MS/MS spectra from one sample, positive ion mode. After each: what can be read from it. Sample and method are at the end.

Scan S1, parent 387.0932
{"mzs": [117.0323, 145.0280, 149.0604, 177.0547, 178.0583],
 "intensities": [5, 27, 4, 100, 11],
 "ion": ["C8H5O+", "C9H5O2+", "C9H9O2+", "C10H9O3+", ""]}
Assignment: C16H19O11+; most likely C16H18O11 as [M+H]+. No structure assigned. Retention 1.4 min.
Possible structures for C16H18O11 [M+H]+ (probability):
  O-Feruloylgalactaric acid, COc1cc(C=CC(=O)OC(C(=O)O)C(O)C(O)C(O)C(=O)O)ccc1O, p=30%
  other, p=70%

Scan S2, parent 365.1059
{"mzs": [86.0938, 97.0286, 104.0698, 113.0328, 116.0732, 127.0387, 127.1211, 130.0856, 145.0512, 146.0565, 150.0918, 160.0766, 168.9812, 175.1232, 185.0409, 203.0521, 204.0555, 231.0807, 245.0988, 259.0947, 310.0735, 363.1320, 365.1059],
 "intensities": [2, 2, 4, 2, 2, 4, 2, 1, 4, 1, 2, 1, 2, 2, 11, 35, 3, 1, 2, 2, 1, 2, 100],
 "ion": ["", "C5H5O2+", "", "", "", "C6H7O3+", "", "", "", "", "", "", "", "", "C6H10NaO5+", "C6H12NaO6+", "", "", "C9H18NaO6+", "", "", "", "C12H22NaO11+ (precursor)"]}
Assignment: Ion formula C12H22NaO11+; adduct and structure open. Retention 0.3 min.

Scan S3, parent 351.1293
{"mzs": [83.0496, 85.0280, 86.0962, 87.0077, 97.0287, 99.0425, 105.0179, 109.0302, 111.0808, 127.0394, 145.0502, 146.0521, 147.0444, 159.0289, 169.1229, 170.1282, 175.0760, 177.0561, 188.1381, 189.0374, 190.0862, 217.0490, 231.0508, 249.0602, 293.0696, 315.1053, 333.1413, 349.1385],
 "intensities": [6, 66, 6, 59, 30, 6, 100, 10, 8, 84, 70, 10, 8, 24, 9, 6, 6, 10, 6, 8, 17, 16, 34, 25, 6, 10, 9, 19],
 "ion": ["C5H7O+", "C4H5O2+", "", "C3H3O3+", "C5H5O2+", "", "C3H5O4+", "", "C7H11O+", "C6H7O3+", "C6H9O4+", "", "C9H7O2+", "C6H7O5+", "C10H17O2+", "", "C11H11O2+", "", "", "", "", "C12H9O4+", "", "C9H13O8+", "", "", "", ""]}
Assignment: C14H23O10+; most likely C14H22O10 as [M+H]+. No structure assigned. Retention 1.3 min.

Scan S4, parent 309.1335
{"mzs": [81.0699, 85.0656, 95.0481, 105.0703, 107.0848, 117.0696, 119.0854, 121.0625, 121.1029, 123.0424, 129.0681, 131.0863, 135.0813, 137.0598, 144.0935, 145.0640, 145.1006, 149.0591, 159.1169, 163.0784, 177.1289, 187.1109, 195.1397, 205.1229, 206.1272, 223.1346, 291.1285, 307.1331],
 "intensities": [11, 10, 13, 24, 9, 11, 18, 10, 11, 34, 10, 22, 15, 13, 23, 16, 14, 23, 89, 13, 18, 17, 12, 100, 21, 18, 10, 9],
 "ion": ["C6H9+", "C5H9O+", "C6H7O+", "C8H9+", "C8H11+", "C9H9+", "C9H11+", "", "", "", "", "C10H11+", "", "C8H9O2+", "C11H12+•", "C10H9O+", "C11H13+", "C9H9O2+", "C12H15+", "", "", "C13H15O+", "", "C13H17O2+", "", "", "", ""]}
Assignment: Ion formula C16H21O6+; adduct and structure open. Retention 1.8 min.

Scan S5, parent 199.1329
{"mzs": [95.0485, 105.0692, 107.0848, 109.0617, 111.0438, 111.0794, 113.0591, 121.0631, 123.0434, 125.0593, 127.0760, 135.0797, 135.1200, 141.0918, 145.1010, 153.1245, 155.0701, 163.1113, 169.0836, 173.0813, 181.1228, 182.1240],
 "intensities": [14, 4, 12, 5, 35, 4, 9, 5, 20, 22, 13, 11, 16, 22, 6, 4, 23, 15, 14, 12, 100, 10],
 "ion": ["C6H7O+", "C8H9+", "C8H11+", "", "C6H7O2+", "C7H11O+", "C6H9O2+", "", "", "C7H9O2+", "C7H11O2+", "C9H11O+", "", "", "C11H13+", "", "C8H11O3+", "C11H15O+", "", "", "C11H17O2+", ""]}
Assignment: C11H19O3+; most likely C11H18O3 as [M+H]+. No structure assigned. Retention 4.5 min.

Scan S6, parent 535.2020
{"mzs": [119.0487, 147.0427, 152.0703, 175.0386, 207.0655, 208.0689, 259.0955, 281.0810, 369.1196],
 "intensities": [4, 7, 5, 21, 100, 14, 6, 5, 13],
 "ion": ["C8H7O+", "", "", "C10H7O3+", "C11H11O4+", "", "C15H15O4+", "C17H13O4+", ""]}
Assignment: C23H35O14+; most likely C23H34O14 as [M+H]+. No structure assigned. Class: Fatty Acyls. Retention 1.9 min.
Possible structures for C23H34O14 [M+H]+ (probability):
  COc1cc(C=CC(=O)OCC2OC(OCC(O)C(O)C(O)C(C)O)C(O)C(O)C2O)cc(OC)c1O (in silico), p=20%
  other, p=80%

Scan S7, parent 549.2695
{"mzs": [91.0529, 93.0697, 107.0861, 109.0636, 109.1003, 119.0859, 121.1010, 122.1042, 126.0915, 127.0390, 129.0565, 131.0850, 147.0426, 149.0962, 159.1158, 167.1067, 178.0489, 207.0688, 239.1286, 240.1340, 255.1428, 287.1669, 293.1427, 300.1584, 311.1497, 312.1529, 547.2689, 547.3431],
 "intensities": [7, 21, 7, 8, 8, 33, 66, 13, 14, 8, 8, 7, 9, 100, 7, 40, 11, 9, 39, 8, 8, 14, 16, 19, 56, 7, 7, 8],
 "ion": ["", "C7H9+", "C8H11+", "C7H9O+", "C8H13+", "C9H11+", "C9H13+", "", "", "C6H7O3+", "", "C10H11+", "", "C10H13O+", "C12H15+", "C10H15O2+", "", "", "", "", "C10H23O7+", "", "", "", "", "", "", ""]}
Assignment: Ion formula C29H41O10+; adduct and structure open. Retention 3.8 min.

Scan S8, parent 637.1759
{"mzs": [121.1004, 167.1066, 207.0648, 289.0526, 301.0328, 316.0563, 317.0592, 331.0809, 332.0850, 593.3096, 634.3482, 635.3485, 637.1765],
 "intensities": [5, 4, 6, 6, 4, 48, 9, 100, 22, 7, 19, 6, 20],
 "ion": ["C9H13+", "C10H15O2+", "C11H11O4+", "", "C15H9O7+", "C16H12O7+•", "", "C17H15O7+", "", "", "", "", "C29H33O16+ (precursor)"]}
Assignment: C29H33O16+; most likely C29H32O16 as [M+H]+. No structure assigned. Retention 3.4 min.

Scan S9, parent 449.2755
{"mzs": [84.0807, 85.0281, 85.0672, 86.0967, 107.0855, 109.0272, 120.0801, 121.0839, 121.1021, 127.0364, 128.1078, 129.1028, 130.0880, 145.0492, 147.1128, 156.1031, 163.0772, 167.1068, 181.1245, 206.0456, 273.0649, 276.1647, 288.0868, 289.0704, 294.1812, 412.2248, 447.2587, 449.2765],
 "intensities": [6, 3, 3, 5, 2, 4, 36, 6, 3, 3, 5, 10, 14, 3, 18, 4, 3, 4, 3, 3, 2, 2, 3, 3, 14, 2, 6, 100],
 "ion": ["C5H10N+", "C4H5O2+", "", "C5H12N+", "C8H11+", "", "C8H10N+", "", "", "", "", "C6H13N2O+", "", "C6H9O4+", "C6H15N2O2+", "", "", "C10H15O2+", "", "", "", "", "", "", "C15H24N3O3+", "", "", "C23H37N4O5+ (precursor)"]}
Assignment: C23H37N4O5+; most likely C23H36N4O5 as [M+H]+. No structure assigned. Class: Polypeptides. Retention 2.6 min.
Possible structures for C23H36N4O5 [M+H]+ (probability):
  CCC(C)C(NC(C)=O)C(=O)NC(Cc1ccccc1)C(=O)NC(CCCCN)C(=O)O (in silico), p=12%
  CC(=O)NC(CC(C)C)C(=O)NC(Cc1ccccc1)C(=O)NC(CCCCN)C(=O)O (in silico), p=8%
  other, p=80%

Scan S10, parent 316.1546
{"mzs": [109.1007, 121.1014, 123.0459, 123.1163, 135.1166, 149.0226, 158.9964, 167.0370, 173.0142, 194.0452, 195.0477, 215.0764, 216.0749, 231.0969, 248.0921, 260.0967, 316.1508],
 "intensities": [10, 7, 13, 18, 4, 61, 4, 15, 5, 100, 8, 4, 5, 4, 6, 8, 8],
 "ion": ["C8H13+", "C9H13+", "", "C9H15+", "C10H15+", "C8H5O3+", "", "", "", "C9H8NO4+", "", "", "", "", "C13H14NO4+", "", "C18H22NO4+ (precursor)"]}
Assignment: Ion formula C18H22NO4+; adduct and structure open. Retention 4.2 min.

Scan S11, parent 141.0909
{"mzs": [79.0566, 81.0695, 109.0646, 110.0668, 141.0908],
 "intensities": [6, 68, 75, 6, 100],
 "ion": ["", "C6H9+", "C7H9O+", "", "C8H13O2+ (precursor)"]}
Assignment: Ion formula C8H13O2+; adduct and structure open. Retention 4.4 min.

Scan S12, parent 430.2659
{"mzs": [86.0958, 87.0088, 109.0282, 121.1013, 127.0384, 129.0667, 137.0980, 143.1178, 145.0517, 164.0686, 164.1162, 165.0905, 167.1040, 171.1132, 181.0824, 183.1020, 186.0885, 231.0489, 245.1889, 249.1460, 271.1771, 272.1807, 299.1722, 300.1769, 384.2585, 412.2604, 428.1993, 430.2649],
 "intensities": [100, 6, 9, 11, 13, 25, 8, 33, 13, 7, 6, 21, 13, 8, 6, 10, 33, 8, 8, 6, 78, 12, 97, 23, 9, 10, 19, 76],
 "ion": ["C5H12N+", "", "C6H5O2+", "C9H13+", "C6H7O3+", "", "", "C7H15N2O+", "C9H7NO+•", "", "", "C10H13O2+", "", "C8H15N2O2+", "C5H13N2O5+", "C10H15O3+", "", "", "", "", "", "", "C15H25NO5+•", "", "C18H34N5O4+", "", "", "C19H36N5O6+ (precursor)"]}
Assignment: C19H36N5O6+; most likely C19H35N5O6 as [M+H]+. No structure assigned. Retention 2.1 min.

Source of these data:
Source: Citrus sinensis
Instrument: maXis 4G
Preparation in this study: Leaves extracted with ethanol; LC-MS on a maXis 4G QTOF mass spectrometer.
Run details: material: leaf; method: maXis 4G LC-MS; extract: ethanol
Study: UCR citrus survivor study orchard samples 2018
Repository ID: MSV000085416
